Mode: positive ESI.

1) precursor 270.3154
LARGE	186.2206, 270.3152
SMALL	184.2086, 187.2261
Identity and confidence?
Ion formula C18H40N+; adduct and structure open. Class: Organonitrogen compounds. Observed at 639 s.
Peak formulas, by exact mass: 186.2206 C12H28N+ (C6H12 lost); 270.3152 C18H40N+ precursor

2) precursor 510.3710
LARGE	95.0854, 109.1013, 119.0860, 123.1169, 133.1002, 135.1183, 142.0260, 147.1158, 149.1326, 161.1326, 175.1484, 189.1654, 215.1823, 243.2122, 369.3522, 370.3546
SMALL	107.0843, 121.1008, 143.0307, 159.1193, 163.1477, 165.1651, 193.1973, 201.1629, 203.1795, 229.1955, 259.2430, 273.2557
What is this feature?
Level 2: C29H52NO4P | [M+H]+ | CC(C)CCCC(C)C1CCC2C3CC=C4CC(OP(=O)(O)OCCN)CCC4(C)C3CCC12C. Observed at 474 s.
Peak formulas, by exact mass: 95.0854 C7H11+; 107.0843 C8H11+; 109.1013 C8H13+; 119.0860 C9H11+; 121.1008 C9H13+; 123.1169 C9H15+; 133.1002 C10H13+; 142.0260 C2H9NO4P+; 147.1158 C11H15+; 149.1326 C11H17+; 161.1326 C12H17+; 163.1477 C12H19+; 175.1484 C13H19+; 201.1629 C15H21+; 203.1795 C15H23+

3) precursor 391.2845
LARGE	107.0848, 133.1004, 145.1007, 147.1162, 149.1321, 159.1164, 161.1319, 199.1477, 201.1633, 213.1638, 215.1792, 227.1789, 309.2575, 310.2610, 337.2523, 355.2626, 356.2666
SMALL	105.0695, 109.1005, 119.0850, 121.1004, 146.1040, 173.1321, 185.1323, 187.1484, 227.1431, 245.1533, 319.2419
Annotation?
C24H38O4, seen as [M+H]+. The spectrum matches 12-Ketolithocholic acid, C(CC(C)C1CCC2C3CCC4CC(O)CCC4(C)C3CC(=O)C12C)C(=O)O (MSI level 2). Compound class: Steroids and steroid derivatives. Observed at 337 s.
Peak formulas, by exact mass: 105.0695 C8H9+; 107.0848 C8H11+; 109.1005 C8H13+; 119.0850 C9H11+; 121.1004 C9H13+; 133.1004 C10H13+; 145.1007 C11H13+; 147.1162 C11H15+; 149.1321 C11H17+; 159.1164 C12H15+; 161.1319 C12H17+; 173.1321 C13H17+; 185.1323 C14H17+; 187.1484 C14H19+; 199.1477 C15H19+ (C9H20O4 lost); 201.1633 C15H21+ (C9H18O4 lost); 213.1638 C16H21+ (C8H18O4 lost); 215.1792 C16H23+ (C8H16O4 lost); 227.1789 C17H23+ (C7H16O4 lost); 245.1533 C16H21O2+ (C8H18O2 lost); 309.2575 C23H33+ (CH6O4 lost); 319.2419 C24H31+ (H8O4 lost); 337.2523 C24H33O+ (3 H2O lost); 355.2626 C24H35O2+ (2 H2O lost)

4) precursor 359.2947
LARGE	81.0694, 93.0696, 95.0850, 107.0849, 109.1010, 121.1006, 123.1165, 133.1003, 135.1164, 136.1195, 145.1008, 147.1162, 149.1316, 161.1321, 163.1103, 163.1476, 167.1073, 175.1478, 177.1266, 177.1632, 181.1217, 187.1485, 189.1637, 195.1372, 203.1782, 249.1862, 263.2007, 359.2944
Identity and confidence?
Ion formula C24H39O2+; adduct and structure open. Class: Steroids and steroid derivatives. Observed at 411 s.
Peak formulas, by exact mass: 81.0694 C6H9+; 93.0696 C7H9+; 95.0850 C7H11+; 107.0849 C8H11+; 109.1010 C8H13+; 121.1006 C9H13+; 123.1165 C9H15+; 133.1003 C10H13+; 135.1164 C10H15+; 145.1008 C11H13+; 147.1162 C11H15+; 149.1316 C11H17+; 161.1321 C12H17+ (C12H22O2 lost); 163.1103 C11H15O+ (C13H24O lost); 163.1476 C12H19+ (C12H20O2 lost); 175.1478 C13H19+ (C11H20O2 lost); 177.1266 C12H17O+ (C12H22O lost); 177.1632 C13H21+ (C11H18O2 lost); 181.1217 C11H17O2+ (C13H22 lost); 187.1485 C14H19+ (C10H20O2 lost); 189.1637 C14H21+ (C10H18O2 lost); 195.1372 C12H19O2+ (C12H20 lost); 203.1782 C15H23+ (C9H16O2 lost); 263.2007 C17H27O2+ (C7H12 lost); 359.2944 C24H39O2+ precursor

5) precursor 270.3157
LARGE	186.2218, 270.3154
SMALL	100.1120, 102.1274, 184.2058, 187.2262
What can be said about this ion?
Ion formula C18H40N+; adduct and structure open. Class: Organonitrogen compounds. Observed at 359 s.
Peak formulas, by exact mass: 102.1274 C6H16N+ (C12H24 lost); 184.2058 C12H26N+ (C6H14 lost); 186.2218 C12H28N+ (C6H12 lost); 270.3154 C18H40N+ precursor

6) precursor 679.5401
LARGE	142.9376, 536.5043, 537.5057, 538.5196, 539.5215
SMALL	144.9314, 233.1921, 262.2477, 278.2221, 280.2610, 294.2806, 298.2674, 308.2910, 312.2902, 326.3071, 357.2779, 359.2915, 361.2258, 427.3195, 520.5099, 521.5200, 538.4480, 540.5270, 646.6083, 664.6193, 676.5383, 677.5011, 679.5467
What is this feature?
Lipid PE-Cer 34:0;O3 (C36H75N2O7P, [M+H]+); chains and positions are not fixed. Observed at 563 s.
Peak formulas, by exact mass: 538.5196 C34H68NO3+ (C2H8NO4P lost)

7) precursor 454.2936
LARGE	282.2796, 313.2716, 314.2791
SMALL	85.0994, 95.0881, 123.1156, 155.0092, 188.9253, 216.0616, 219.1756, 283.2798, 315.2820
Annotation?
[M+H]+ of LPE 16:0, C21H44NO7P (rule-based lipid annotation). Observed at 386 s.
Peak formulas, by exact mass: 155.0092 C3H8O5P+; 313.2716 C19H37O3+ (C2H8NO4P lost)

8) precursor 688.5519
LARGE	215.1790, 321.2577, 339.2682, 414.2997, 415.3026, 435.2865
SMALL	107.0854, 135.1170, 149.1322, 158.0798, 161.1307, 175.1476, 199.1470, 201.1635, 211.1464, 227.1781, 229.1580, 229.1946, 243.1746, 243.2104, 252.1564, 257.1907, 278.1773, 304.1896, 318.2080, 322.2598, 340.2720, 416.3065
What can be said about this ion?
Ion C42H74NO6+, likely [M+H]+ of C42H73NO6; structure open. Class: Steroids and steroid derivatives. Observed at 614 s.
Candidates for C42H73NO6 [M+H]+, with the chance of each: CCCCCCCCCCCCCCCC(=O)OC1CCC2(C)C(CCC3C2CC(O)C2(C)C(C(C)CCC(=O)NCC(=O)O)CCC32)C1 45%; something else 55%
Peak formulas, by exact mass: 149.1322 C11H17+; 158.0798 C7H12NO3+; 201.1635 C15H21+; 211.1464 C16H19+; 215.1790 C16H23+; 229.1580 C16H21O+; 304.1896 C18H26NO3+; 321.2577 C24H33+; 339.2682 C24H35O+; 414.2997 C26H40NO3+

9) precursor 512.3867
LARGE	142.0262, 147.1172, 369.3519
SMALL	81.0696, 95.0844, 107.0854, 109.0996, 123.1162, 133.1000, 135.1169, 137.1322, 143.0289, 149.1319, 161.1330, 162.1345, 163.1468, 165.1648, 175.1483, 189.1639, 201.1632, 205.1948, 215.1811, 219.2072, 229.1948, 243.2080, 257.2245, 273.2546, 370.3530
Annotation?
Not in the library, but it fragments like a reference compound (CC(C)CCCC(C)C1CCC2C3CC=C4CC(OP(=O)(O)OCCN)CCC4(C)C3CCC12C) offset by +2.0157 = +H2. Likely C29H54NO4P, observed as [M+H]+. Reads as two more hydrogens (a reduced form). Treat the relationship as a lead only. Observed at 486 s.
Peak formulas, by exact mass: 81.0696 C6H9+; 95.0844 C7H11+; 107.0854 C8H11+; 123.1162 C9H15+; 133.1000 C10H13+; 135.1169 C10H15+; 137.1322 C10H17+; 142.0262 C2H9NO4P+; 147.1172 C11H15+; 149.1319 C11H17+; 163.1468 C12H19+; 175.1483 C13H19+; 189.1639 C14H21+; 201.1632 C15H21+; 205.1948 C15H25+; 229.1948 C17H25+

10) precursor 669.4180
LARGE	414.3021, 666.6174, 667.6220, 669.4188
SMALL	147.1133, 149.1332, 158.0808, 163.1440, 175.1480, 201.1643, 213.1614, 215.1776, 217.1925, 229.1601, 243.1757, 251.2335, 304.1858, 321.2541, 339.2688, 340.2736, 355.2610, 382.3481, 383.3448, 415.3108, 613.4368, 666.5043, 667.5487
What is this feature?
No annotation. Observed at 605 s.

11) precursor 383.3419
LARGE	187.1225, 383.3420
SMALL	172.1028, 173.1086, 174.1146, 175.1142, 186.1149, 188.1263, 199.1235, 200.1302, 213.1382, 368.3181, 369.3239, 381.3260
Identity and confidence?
Ion formula probably C26H43N2+. Observed at 623 s.
Peak formulas, by exact mass: 187.1225 C12H15N2+ (C14H28 lost); 213.1382 C14H17N2+ (C12H26 lost); 368.3181 C25H40N2+•; 369.3239 C25H41N2+ (CH2 lost); 383.3420 C26H43N2+ precursor

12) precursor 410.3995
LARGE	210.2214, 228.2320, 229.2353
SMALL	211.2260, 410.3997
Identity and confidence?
Ion formula C26H52NO2+; adduct and structure open. Class: Fatty Acyls. Observed at 567 s.
Peak formulas, by exact mass: 210.2214 C14H28N+; 228.2320 C14H30NO+ (C12H22O lost); 410.3997 C26H52NO2+ precursor

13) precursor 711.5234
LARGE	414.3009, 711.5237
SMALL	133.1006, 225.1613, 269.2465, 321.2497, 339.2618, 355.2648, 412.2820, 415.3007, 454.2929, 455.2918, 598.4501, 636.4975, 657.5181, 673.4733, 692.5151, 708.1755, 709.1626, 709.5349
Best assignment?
No confident match or formula. Observed at 611 s.

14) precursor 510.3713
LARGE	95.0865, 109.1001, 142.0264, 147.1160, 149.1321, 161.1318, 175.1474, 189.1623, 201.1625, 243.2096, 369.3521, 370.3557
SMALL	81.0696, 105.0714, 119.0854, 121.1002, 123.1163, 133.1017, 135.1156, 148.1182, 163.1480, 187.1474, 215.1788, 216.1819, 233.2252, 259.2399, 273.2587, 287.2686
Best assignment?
[M+H]+ of C29H52NO4P; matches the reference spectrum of CC(C)CCCC(C)C1CCC2C3CC=C4CC(OP(=O)(O)OCCN)CCC4(C)C3CCC12C. Observed at 483 s.
Peak formulas, by exact mass: 81.0696 C6H9+; 109.1001 C8H13+; 119.0854 C9H11+; 121.1002 C9H13+; 123.1163 C9H15+; 133.1017 C10H13+; 135.1156 C10H15+; 142.0264 C2H9NO4P+; 147.1160 C11H15+; 149.1321 C11H17+; 161.1318 C12H17+; 163.1480 C12H19+; 175.1474 C13H19+; 187.1474 C14H19+; 189.1623 C14H21+; 201.1625 C15H21+; 215.1788 C16H23+; 233.2252 C17H29+; 243.2096 C18H27+

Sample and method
Source: Homo sapiens
Instrument: maXis
Preparation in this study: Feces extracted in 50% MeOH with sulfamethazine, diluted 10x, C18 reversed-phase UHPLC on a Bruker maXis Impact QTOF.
This injection: extract: 50% methanol; material: feces; method: C18 RP-UHPLC, Bruker maXis Impact; clinical group: HIV infection with opioid and methamphetamine addiction; treatment: with buffer
Dataset: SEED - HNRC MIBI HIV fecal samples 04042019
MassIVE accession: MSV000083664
